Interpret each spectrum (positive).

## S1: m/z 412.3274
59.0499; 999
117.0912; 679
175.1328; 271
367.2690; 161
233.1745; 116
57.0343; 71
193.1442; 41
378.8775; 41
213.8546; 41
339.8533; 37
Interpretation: Likely formula C20H42O7 ([M+NH4]+, ion C20H46NO7+). RT = 342 s.
Possible structures for C20H42O7 [M+NH4]+ (probability): 24% CCOC(C)COC(C)COC(C)COC(C)COC(C)COC(C)CO | 20% CCOCC(C)OCC(C)OCC(C)OCC(C)OCC(C)OCC(C)O | 56% other
Assigned peaks: 367.2690 = C18H39O7+ (loss of C2H7N) | 193.1442 = C9H21O4+ | 175.1328 = C9H19O3+ | 117.0912 = C6H13O2+ | 59.0499 = C3H7O+ | 57.0343 = C3H5O+

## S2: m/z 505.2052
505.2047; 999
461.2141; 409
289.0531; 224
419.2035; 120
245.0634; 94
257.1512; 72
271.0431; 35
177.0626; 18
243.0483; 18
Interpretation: Likely formula C24H34O10 ([M+Na]+, ion C24H34NaO10+). RT = 336 s.
Assigned peaks: 505.2047 = precursor | 461.2141 = C23H34NaO8+ (loss of CO2) | 419.2035 = C21H32NaO7+ (loss of C3H2O3) | 289.0531 = C9H14NaO9+ | 271.0431 = C9H12NaO8+ | 257.1512 = C15H22NaO2+ | 245.0634 = C8H14NaO7+ | 243.0483 = C8H12NaO7+

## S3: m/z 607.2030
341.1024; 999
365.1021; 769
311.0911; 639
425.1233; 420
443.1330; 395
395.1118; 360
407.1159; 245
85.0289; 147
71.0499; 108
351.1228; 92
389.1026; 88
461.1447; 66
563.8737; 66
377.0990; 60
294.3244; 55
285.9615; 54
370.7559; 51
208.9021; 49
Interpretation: [M+H]+ of embinin (C29H34O14); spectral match. COc1ccc(-c2cc(=O)c3c(O)c(C4OC(CO)C(O)C(O)C4OC4OC(C)C(O)C(O)C4O)c(OC)cc3o2)cc1 Regioisomers cannot be ruled out by MS2. RT = 302 s.
Assigned peaks: 443.1330 = C23H23O9+ | 425.1233 = C23H21O8+ | 395.1118 = C22H19O7+ | 365.1021 = C21H17O6+ | 351.1228 = C21H19O5+ | 341.1024 = C19H17O6+ | 311.0911 = C18H15O5+ | 85.0289 = C4H5O2+ | 71.0499 = C4H7O+

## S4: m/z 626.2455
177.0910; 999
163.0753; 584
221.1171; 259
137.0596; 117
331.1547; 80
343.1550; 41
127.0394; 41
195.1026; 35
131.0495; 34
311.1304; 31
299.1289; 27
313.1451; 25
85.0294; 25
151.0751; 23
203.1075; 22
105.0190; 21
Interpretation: Likely formula C29H36O14 ([M+NH4]+, ion C29H40NO14+). RT = 298 s.
Possible structures for C29H36O14 [M+NH4]+ (probability): 19% COc1cc(C2Oc3c(OC)cc(CCCO)cc3C2COC2OC(COC(=O)CC(=O)O)C(O)C(O)C2O)ccc1O (in silico) | 81% other
Assigned peaks: 343.1550 = C20H23O5+ | 331.1547 = C19H23O5+ | 221.1171 = C13H17O3+ | 177.0910 = C11H13O2+ | 163.0753 = C10H11O2+ | 137.0596 = C8H9O2+ | 127.0394 = C6H7O3+

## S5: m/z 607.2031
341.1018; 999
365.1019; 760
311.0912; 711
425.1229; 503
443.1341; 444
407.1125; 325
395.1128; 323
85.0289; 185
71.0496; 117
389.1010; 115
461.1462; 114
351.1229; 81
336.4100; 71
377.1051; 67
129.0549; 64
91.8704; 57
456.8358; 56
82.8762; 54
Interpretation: embinin, C29H34O14, [M+H]+, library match (level 2). SMILES COc1ccc(-c2cc(=O)c3c(O)c(C4OC(CO)C(O)C(O)C4OC4OC(C)C(O)C(O)C4O)c(OC)cc3o2)cc1 Regioisomers cannot be ruled out by MS2. RT = 300 s.
Assigned peaks: 443.1341 = C23H23O9+ | 425.1229 = C23H21O8+ | 395.1128 = C22H19O7+ | 365.1019 = C21H17O6+ | 351.1229 = C21H19O5+ | 341.1018 = C19H17O6+ | 311.0912 = C18H15O5+ | 129.0549 = C6H9O3+ | 85.0289 = C4H5O2+ | 71.0496 = C4H7O+

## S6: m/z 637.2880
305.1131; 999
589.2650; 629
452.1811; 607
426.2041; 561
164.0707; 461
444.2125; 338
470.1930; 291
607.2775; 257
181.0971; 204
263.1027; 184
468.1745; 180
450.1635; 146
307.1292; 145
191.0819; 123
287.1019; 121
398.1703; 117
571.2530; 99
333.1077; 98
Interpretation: Unassigned. RT = 302 s

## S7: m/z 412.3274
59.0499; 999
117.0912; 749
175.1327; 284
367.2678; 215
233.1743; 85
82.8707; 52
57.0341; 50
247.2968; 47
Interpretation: Likely formula C20H42O7 ([M+NH4]+, ion C20H46NO7+). RT = 343 s.
Possible structures for C20H42O7 [M+NH4]+ (probability): 24% CCOC(C)COC(C)COC(C)COC(C)COC(C)COC(C)CO | 20% CCOCC(C)OCC(C)OCC(C)OCC(C)OCC(C)OCC(C)O | 56% other
Assigned peaks: 367.2678 = C18H39O7+ (loss of C2H7N) | 175.1327 = C9H19O3+ | 117.0912 = C6H13O2+ | 59.0499 = C3H7O+ | 57.0341 = C3H5O+

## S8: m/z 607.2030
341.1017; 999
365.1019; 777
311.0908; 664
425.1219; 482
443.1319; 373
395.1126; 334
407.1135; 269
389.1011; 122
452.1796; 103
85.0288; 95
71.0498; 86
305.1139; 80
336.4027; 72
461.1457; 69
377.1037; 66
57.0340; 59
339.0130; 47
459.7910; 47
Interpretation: Neutral formula C29H34O14 ([M+H]+); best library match embinin, SMILES COc1ccc(-c2cc(=O)c3c(O)c(C4OC(CO)C(O)C(O)C4OC4OC(C)C(O)C(O)C4O)c(OC)cc3o2)cc1. Regioisomers cannot be ruled out by MS2. RT = 304 s.
Assigned peaks: 443.1319 = C23H23O9+ | 425.1219 = C23H21O8+ | 395.1126 = C22H19O7+ | 365.1019 = C21H17O6+ | 341.1017 = C19H17O6+ | 311.0908 = C18H15O5+ | 85.0288 = C4H5O2+ | 71.0498 = C4H7O+

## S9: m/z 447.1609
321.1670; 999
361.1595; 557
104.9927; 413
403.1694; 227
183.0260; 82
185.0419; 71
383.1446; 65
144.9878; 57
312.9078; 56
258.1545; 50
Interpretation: Unassigned. RT = 363 s

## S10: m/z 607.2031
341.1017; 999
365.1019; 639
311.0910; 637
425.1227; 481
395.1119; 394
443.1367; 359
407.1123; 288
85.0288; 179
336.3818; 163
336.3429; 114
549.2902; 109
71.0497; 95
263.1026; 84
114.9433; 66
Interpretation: Neutral formula C29H34O14 ([M+H]+); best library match embinin, SMILES COc1ccc(-c2cc(=O)c3c(O)c(C4OC(CO)C(O)C(O)C4OC4OC(C)C(O)C(O)C4O)c(OC)cc3o2)cc1. No standard was run, so an isomer is possible. RT = 303 s.
Assigned peaks: 425.1227 = C23H21O8+ | 395.1119 = C22H19O7+ | 365.1019 = C21H17O6+ | 341.1017 = C19H17O6+ | 311.0910 = C18H15O5+ | 85.0288 = C4H5O2+ | 71.0497 = C4H7O+

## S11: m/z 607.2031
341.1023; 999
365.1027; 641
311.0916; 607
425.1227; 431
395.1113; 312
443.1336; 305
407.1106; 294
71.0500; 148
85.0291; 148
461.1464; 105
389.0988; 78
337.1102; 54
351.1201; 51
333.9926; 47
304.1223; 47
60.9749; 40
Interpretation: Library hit: embinin; C29H34O14; [M+H]+; c1cc(-c2cc(=O)c3c(O)c(C4OC(CO)C(O)C(O)C4OC4OC(C)C(O)C(O)C4O)c(OC)cc3o2)ccc1OC. No standard was run, so an isomer is possible. RT = 301 s.
Assigned peaks: 443.1336 = C23H23O9+ | 425.1227 = C23H21O8+ | 395.1113 = C22H19O7+ | 365.1027 = C21H17O6+ | 341.1023 = C19H17O6+ | 311.0916 = C18H15O5+ | 85.0291 = C4H5O2+ | 71.0500 = C4H7O+

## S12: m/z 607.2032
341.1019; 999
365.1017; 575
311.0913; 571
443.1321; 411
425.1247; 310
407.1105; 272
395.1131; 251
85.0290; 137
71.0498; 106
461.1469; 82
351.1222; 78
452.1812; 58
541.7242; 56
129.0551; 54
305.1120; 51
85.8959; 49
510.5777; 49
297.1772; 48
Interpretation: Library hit: embinin; C29H34O14; [M+H]+; COc1ccc(-c2cc(=O)c3c(O)c(C4OC(CO)C(O)C(O)C4OC4OC(C)C(O)C(O)C4O)c(OC)cc3o2)cc1. Regioisomers cannot be ruled out by MS2. RT = 299 s.
Assigned peaks: 443.1321 = C23H23O9+ | 425.1247 = C23H21O8+ | 395.1131 = C22H19O7+ | 365.1017 = C21H17O6+ | 351.1222 = C21H19O5+ | 341.1019 = C19H17O6+ | 311.0913 = C18H15O5+ | 129.0551 = C6H9O3+ | 85.0290 = C4H5O2+ | 71.0498 = C4H7O+

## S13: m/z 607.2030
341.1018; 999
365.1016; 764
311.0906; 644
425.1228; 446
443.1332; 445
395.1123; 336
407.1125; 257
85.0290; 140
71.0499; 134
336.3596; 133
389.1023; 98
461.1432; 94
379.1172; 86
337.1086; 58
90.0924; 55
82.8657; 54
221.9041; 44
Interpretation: [M+H]+, C29H34O14, COc1ccc(-c2cc(=O)c3c(O)c(C4OC(CO)C(O)C(O)C4OC4OC(C)C(O)C(O)C4O)c(OC)cc3o2)cc1, embinin [level 2] No standard was run, so an isomer is possible. RT = 300 s.
Assigned peaks: 443.1332 = C23H23O9+ | 425.1228 = C23H21O8+ | 395.1123 = C22H19O7+ | 379.1172 = C22H19O6+ | 365.1016 = C21H17O6+ | 341.1018 = C19H17O6+ | 337.1086 = C20H17O5+ | 311.0906 = C18H15O5+ | 85.0290 = C4H5O2+ | 71.0499 = C4H7O+

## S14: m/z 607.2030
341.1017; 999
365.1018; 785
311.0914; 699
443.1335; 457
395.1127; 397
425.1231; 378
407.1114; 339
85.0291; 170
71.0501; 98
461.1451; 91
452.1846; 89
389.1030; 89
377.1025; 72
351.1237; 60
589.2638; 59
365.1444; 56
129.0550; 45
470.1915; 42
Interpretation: [M+H]+, C29H34O14, O(C1OC(C)C(O)C(O)C1O)C1C(c2c(OC)cc3oc(-c4ccc(OC)cc4)cc(=O)c3c2O)OC(CO)C(O)C1O, embinin [level 2] Isomers are not excluded. RT = 307 s.
Assigned peaks: 443.1335 = C23H23O9+ | 425.1231 = C23H21O8+ | 395.1127 = C22H19O7+ | 365.1018 = C21H17O6+ | 351.1237 = C21H19O5+ | 341.1017 = C19H17O6+ | 311.0914 = C18H15O5+ | 129.0550 = C6H9O3+ | 85.0291 = C4H5O2+ | 71.0501 = C4H7O+

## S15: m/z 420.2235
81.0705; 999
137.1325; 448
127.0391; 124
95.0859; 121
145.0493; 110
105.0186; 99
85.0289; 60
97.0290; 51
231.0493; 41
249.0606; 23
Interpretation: Likely formula C19H30O9 ([M+NH4]+, ion C19H34NO9+). RT = 362 s.
Possible structures for C19H30O9 [M+NH4]+ (probability): 44% C=CC(C)(CCC=C(C)C)OC1OC(COC(=O)CC(=O)O)C(O)C(O)C1O | 33% CC(C)=CCCC(C)=CCOC1OC(COC(=O)CC(=O)O)C(O)C(O)C1O | 23% other
Assigned peaks: 231.0493 = C9H11O7+ | 145.0493 = C6H9O4+ | 137.1325 = C10H17+ | 127.0391 = C6H7O3+ | 105.0186 = C3H5O4+ | 97.0290 = C5H5O2+ | 95.0859 = C7H11+ | 85.0289 = C4H5O2+ | 81.0705 = C6H9+

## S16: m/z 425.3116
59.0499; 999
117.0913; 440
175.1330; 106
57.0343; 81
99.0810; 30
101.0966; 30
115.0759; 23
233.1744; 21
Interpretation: Neutral formula C21H44O8 ([M+H]+); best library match PPG (7), SMILES C(OC(C)COC(C)COC(C)COC(C)COC(C)CO)C(C)OCC(C)O. Isomers are not excluded. RT = 371 s.
Assigned peaks: 233.1744 = C12H25O4+ | 175.1330 = C9H19O3+ | 117.0913 = C6H13O2+ | 115.0759 = C6H11O2+ | 99.0810 = C6H11O+ | 59.0499 = C3H7O+ | 57.0343 = C3H5O+

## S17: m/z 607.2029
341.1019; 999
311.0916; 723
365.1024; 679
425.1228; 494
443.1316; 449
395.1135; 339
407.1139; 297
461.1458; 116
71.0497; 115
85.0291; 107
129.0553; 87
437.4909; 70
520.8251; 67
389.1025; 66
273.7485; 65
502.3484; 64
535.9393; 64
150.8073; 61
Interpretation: C29H34O14, seen as [M+H]+. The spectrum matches embinin, COc1ccc(-c2cc(=O)c3c(O)c(C4OC(CO)C(O)C(O)C4OC4OC(C)C(O)C(O)C4O)c(OC)cc3o2)cc1 (MSI level 2). A positional isomer or stereoisomer could give the same spectrum. RT = 302 s.
Assigned peaks: 425.1228 = C23H21O8+ | 395.1135 = C22H19O7+ | 365.1024 = C21H17O6+ | 341.1019 = C19H17O6+ | 311.0916 = C18H15O5+ | 129.0553 = C6H9O3+ | 85.0291 = C4H5O2+ | 71.0497 = C4H7O+

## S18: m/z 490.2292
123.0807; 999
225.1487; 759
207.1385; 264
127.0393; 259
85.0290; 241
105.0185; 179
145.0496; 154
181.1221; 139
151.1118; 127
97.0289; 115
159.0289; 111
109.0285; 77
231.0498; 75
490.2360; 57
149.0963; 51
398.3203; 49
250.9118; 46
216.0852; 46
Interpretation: Likely formula C22H32O11 ([M+NH4]+, ion C22H36NO11+). RT = 302 s.
Assigned peaks: 231.0498 = C9H11O7+ | 225.1487 = C13H21O3+ | 207.1385 = C13H19O2+ | 181.1221 = C11H17O2+ | 159.0289 = C6H7O5+ | 151.1118 = C10H15O+ | 149.0963 = C10H13O+ | 145.0496 = C6H9O4+ | 127.0393 = C6H7O3+ | 123.0807 = C8H11O+ | 109.0285 = C6H5O2+ | 105.0185 = C3H5O4+ | 97.0289 = C5H5O2+ | 85.0290 = C4H5O2+

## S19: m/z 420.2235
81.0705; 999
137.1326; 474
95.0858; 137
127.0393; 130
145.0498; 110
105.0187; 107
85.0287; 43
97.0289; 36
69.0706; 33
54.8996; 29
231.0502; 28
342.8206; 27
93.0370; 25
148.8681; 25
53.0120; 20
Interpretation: Likely formula C19H30O9 ([M+NH4]+, ion C19H34NO9+). RT = 364 s.
Possible structures for C19H30O9 [M+NH4]+ (probability): 44% C=CC(C)(CCC=C(C)C)OC1OC(COC(=O)CC(=O)O)C(O)C(O)C1O | 33% CC(C)=CCCC(C)=CCOC1OC(COC(=O)CC(=O)O)C(O)C(O)C1O | 23% other
Assigned peaks: 145.0498 = C6H9O4+ | 137.1326 = C10H17+ | 127.0393 = C6H7O3+ | 105.0187 = C3H5O4+ | 95.0858 = C7H11+ | 85.0287 = C4H5O2+ | 81.0705 = C6H9+

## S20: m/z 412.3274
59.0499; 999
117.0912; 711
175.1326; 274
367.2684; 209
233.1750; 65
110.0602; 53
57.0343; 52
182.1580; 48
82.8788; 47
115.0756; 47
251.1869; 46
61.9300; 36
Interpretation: Likely formula C20H42O7 ([M+NH4]+, ion C20H46NO7+). RT = 343 s.
Possible structures for C20H42O7 [M+NH4]+ (probability): 24% CCOC(C)COC(C)COC(C)COC(C)COC(C)COC(C)CO | 20% CCOCC(C)OCC(C)OCC(C)OCC(C)OCC(C)OCC(C)O | 56% other
Assigned peaks: 367.2684 = C18H39O7+ (loss of C2H7N) | 175.1326 = C9H19O3+ | 117.0912 = C6H13O2+ | 115.0756 = C6H11O2+ | 59.0499 = C3H7O+ | 57.0343 = C3H5O+

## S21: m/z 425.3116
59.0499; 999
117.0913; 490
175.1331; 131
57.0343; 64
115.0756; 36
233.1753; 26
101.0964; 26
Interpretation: C21H44O8, seen as [M+H]+. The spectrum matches PPG (7), O(CC(C)O)C(C)COC(C)COC(C)COC(C)COC(C)COC(C)CO (MSI level 2). RT = 369 s.
Assigned peaks: 233.1753 = C12H25O4+ | 175.1331 = C9H19O3+ | 117.0913 = C6H13O2+ | 115.0756 = C6H11O2+ | 59.0499 = C3H7O+ | 57.0343 = C3H5O+

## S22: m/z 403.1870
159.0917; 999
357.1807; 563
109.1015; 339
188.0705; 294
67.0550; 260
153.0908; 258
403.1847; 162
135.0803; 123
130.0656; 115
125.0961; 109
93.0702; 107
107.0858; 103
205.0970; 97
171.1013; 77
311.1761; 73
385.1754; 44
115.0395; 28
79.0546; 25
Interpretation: Likely formula C21H26N2O6 ([M+H]+, ion C21H27N2O6+). RT = 337 s.
Assigned peaks: 403.1847 = precursor | 385.1754 = C21H25N2O5+ (loss of H2O) | 357.1807 = C20H25N2O4+ (loss of CH2O2) | 311.1761 = C19H23N2O2+ (loss of C2H4O4) | 205.0970 = C11H13N2O2+ | 188.0705 = C11H10NO2+ | 171.1013 = C9H15O3+ | 159.0917 = C10H11N2+ | 153.0908 = C9H13O2+ | 135.0803 = C9H11O+ | 130.0656 = C9H8N+ | 125.0961 = C8H13O+ | 109.1015 = C8H13+ | 107.0858 = C8H11+ | 93.0702 = C7H9+ | 67.0550 = C5H7+

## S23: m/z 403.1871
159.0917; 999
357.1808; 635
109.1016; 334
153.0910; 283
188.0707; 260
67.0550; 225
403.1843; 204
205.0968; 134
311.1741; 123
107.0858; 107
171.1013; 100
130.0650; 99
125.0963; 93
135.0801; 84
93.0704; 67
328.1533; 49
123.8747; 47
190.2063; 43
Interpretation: Likely formula C21H26N2O6 ([M+H]+, ion C21H27N2O6+). Likely class: Carboxylic acids and derivatives. RT = 338 s.
Assigned peaks: 403.1843 = precursor | 357.1808 = C20H25N2O4+ (loss of CH2O2) | 328.1533 = C19H22NO4+ (loss of C2H5NO2) | 311.1741 = C19H23N2O2+ (loss of C2H4O4) | 205.0968 = C11H13N2O2+ | 188.0707 = C11H10NO2+ | 171.1013 = C9H15O3+ | 159.0917 = C10H11N2+ | 153.0910 = C9H13O2+ | 135.0801 = C9H11O+ | 130.0650 = C9H8N+ | 125.0963 = C8H13O+ | 109.1016 = C8H13+ | 107.0858 = C8H11+ | 93.0704 = C7H9+ | 67.0550 = C5H7+

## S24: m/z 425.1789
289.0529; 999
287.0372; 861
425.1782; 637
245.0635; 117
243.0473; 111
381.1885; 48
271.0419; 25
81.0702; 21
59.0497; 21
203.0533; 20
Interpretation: Likely formula C19H30O9 ([M+Na]+, ion C19H30NaO9+). RT = 362 s.
Possible structures for C19H30O9 [M+Na]+ (probability): 49% C=CC(C)(CCC=C(C)C)OC1OC(COC(=O)CC(=O)O)C(O)C(O)C1O | 18% CC(C)=CCCC(C)=CCOC1OC(COC(=O)CC(=O)O)C(O)C(O)C1O | 33% other
Assigned peaks: 425.1782 = precursor | 381.1885 = C18H30NaO7+ (loss of CO2) | 289.0529 = C9H14NaO9+ | 287.0372 = C9H12NaO9+ | 245.0635 = C8H14NaO7+ | 243.0473 = C8H12NaO7+

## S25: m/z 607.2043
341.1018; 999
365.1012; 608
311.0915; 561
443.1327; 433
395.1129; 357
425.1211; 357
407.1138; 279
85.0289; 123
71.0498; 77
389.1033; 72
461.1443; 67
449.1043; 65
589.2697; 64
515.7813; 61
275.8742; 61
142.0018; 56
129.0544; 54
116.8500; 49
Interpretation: C29H34O14, seen as [M+H]+. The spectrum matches embinin, COc1ccc(-c2cc(=O)c3c(O)c(C4OC(CO)C(O)C(O)C4OC4OC(C)C(O)C(O)C4O)c(OC)cc3o2)cc1 (MSI level 2). Regioisomers cannot be ruled out by MS2. RT = 304 s.
Assigned peaks: 443.1327 = C23H23O9+ | 395.1129 = C22H19O7+ | 365.1012 = C21H17O6+ | 341.1018 = C19H17O6+ | 311.0915 = C18H15O5+ | 129.0544 = C6H9O3+ | 85.0289 = C4H5O2+ | 71.0498 = C4H7O+

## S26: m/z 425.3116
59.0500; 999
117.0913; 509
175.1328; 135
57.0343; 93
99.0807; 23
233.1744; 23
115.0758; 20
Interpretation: [M+H]+ of PPG (7) (C21H44O8); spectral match. CC(O)COC(C)COC(C)COC(C)COC(C)COC(C)COC(C)CO Stereochemistry is not determined. RT = 370 s.
Assigned peaks: 233.1744 = C12H25O4+ | 175.1328 = C9H19O3+ | 117.0913 = C6H13O2+ | 115.0758 = C6H11O2+ | 99.0807 = C6H11O+ | 59.0500 = C3H7O+ | 57.0343 = C3H5O+

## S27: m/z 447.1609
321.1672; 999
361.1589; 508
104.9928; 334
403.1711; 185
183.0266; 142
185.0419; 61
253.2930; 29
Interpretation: Unknown. RT = 362 s

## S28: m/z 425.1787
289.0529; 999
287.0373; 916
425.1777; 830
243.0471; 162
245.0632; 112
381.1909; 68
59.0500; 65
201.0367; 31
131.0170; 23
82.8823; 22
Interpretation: Likely formula C19H30O9 ([M+Na]+, ion C19H30NaO9+). RT = 363 s.
Possible structures for C19H30O9 [M+Na]+ (probability): 49% C=CC(C)(CCC=C(C)C)OC1OC(COC(=O)CC(=O)O)C(O)C(O)C1O | 18% CC(C)=CCCC(C)=CCOC1OC(COC(=O)CC(=O)O)C(O)C(O)C1O | 33% other
Assigned peaks: 425.1777 = precursor | 289.0529 = C9H14NaO9+ | 287.0373 = C9H12NaO9+ | 245.0632 = C8H14NaO7+ | 243.0471 = C8H12NaO7+ | 59.0500 = C3H7O+

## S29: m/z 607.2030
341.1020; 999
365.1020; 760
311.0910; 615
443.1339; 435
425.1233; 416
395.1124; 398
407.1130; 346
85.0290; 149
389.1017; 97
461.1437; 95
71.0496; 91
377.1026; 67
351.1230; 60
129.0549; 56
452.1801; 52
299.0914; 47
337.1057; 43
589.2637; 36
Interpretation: Level 2: embinin | C29H34O14 | [M+H]+ | COc1ccc(-c2cc(=O)c3c(O)c(C4OC(CO)C(O)C(O)C4OC4OC(C)C(O)C(O)C4O)c(OC)cc3o2)cc1 A positional isomer or stereoisomer could give the same spectrum. RT = 305 s.
Assigned peaks: 443.1339 = C23H23O9+ | 425.1233 = C23H21O8+ | 395.1124 = C22H19O7+ | 365.1020 = C21H17O6+ | 351.1230 = C21H19O5+ | 341.1020 = C19H17O6+ | 337.1057 = C20H17O5+ | 311.0910 = C18H15O5+ | 299.0914 = C17H15O5+ | 129.0549 = C6H9O3+ | 85.0290 = C4H5O2+ | 71.0496 = C4H7O+

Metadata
Source: Microgramma lycopodioides
Mass spectrometer: Orbitrap Fusion
Sample: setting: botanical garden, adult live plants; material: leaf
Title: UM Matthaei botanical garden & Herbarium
Tags: Plant peptides
MassIVE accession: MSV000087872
